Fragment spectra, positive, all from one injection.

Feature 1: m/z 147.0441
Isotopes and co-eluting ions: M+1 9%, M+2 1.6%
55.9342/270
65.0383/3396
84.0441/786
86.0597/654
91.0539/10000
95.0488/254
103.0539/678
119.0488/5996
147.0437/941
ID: Composition C9H7O2+; not identified further. May be an in-source fragment. Confidence 1.00. Retention time: 1.7 min. Energy setting: 35.
Peak assignments: 65.0383 C5H5+ (C4H2O2 lost); 91.0539 C7H7+ (C2O2 lost); 103.0539 C8H7+ (CO2 lost); 119.0488 C8H7O+ (CO lost); 147.0437 C9H7O2+ (precursor)

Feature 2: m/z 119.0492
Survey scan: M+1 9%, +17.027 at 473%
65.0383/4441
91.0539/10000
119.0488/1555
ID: Composition C8H7O+; not identified further. Confidence 1.00. Retention time: 1.7 min. Energy setting: 35.
Peak assignments: 65.0383 C5H5+ (C3H2O lost); 91.0539 C7H7+ (CO lost); 119.0488 C8H7O+ (precursor)

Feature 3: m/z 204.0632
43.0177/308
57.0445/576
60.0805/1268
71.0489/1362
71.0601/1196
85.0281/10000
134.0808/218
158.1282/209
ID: Composition C9H11NNaO3+; not identified further. This ion alone may not settle the call. Confidence 0.97. Retention time: 1.7 min. Energy setting: 35.
Peak assignments: 71.0489 C4H7O+ (C5H4NNaO2 lost); 85.0281 C4H5O2+ (C5H6NNaO lost)

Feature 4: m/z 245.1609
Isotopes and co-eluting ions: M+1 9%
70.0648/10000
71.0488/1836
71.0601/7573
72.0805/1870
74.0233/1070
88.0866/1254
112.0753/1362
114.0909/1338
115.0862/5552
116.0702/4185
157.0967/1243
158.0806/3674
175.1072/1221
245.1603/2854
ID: C10H21N4O3+; most likely C10H20N4O3 as [M+H]+. No structure assigned. Class: Carboxylic acids and derivatives. Confidence 0.97. Retention time: 1.8 min. Energy setting: 35.
Peak assignments: 70.0648 C4H8N+ (C6H13N3O3 lost); 71.0488 C4H7O+ (C6H14N4O2 lost); 71.0601 C3H7N2+ (C7H14N2O3 lost); 72.0805 C4H10N+ (C6H11N3O3 lost); 74.0233 C2H4NO2+ (C8H17N3O lost); 88.0866 C3H10N3+ (C7H11NO3 lost); 112.0753 C6H10NO+ (C4H11N3O2 lost); 114.0909 C6H12NO+ (C4H9N3O2 lost); 115.0862 C5H11N2O+ (C5H10N2O2 lost); 116.0702 C5H10NO2+ (C5H11N3O lost); 157.0967 C7H13N2O2+ (C3H8N2O lost); 158.0806 C7H12NO3+ (C3H9N3 lost); 175.1072 C7H15N2O3+ (C3H6N2 lost); 245.1603 C10H21N4O3+ (precursor)
Ranked candidates for C10H20N4O3 [M+H]+: CN=C(NC)NCCCC(NC(C)=O)C(=O)O (in silico) (22%); not listed (78%)

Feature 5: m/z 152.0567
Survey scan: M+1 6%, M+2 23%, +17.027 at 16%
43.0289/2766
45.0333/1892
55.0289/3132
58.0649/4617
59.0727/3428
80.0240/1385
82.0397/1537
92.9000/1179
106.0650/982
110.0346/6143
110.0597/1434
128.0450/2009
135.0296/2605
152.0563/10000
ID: Composition C5H6N5O+; not identified further. May be an in-source fragment. Confidence 1.00. Retention time: 2.0 min. Energy setting: 35.
Peak assignments: 55.0289 C2H3N2+ (C3H3N3O lost); 80.0240 C3H2N3+ (C2H4N2O lost); 82.0397 C3H4N3+ (C2H2N2O lost); 110.0346 C4H4N3O+ (CH2N2 lost); 135.0296 C5H3N4O+ (NH3 lost); 152.0563 C5H6N5O+ (precursor)

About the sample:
Sample origin: Homo sapiens
MS platform: Thermo Orbitrap Fusion Lumos Tribrid
Clinical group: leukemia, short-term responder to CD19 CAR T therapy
Method: reversed-phase positive
Treatment: CD19 CAR T cell therapy
Material: bone marrow serum
Time: day 28 after CAR T infusion
Sample metadata: outcome: Short term responders
Project: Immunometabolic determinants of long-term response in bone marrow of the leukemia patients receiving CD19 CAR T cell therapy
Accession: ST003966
